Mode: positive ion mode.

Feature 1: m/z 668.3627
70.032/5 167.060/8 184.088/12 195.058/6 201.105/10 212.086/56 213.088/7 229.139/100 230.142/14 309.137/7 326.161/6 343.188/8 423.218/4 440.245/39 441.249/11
Best formula C37H48F3N5OS as [M+H]+; not identified further. Retention time: 2.8 min.
Fragment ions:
m/z 440.245 C27H30N5O+
m/z 423.218 C27H27N4O+
m/z 326.161 C12H23F3N5S+
m/z 229.139 C16H18F+
m/z 212.086 C9H14N3OS+
m/z 201.105 C9H17N2OS+
m/z 184.088 C8H11FN3O+
m/z 167.060 C11H7N2+

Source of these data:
Organism: Paenibacillus
Mass spectrometer: impact HD
Treatment: coffee extract
Material: bacterial culture extract
Time: 48 h
Medium: Nutrient Broth
Data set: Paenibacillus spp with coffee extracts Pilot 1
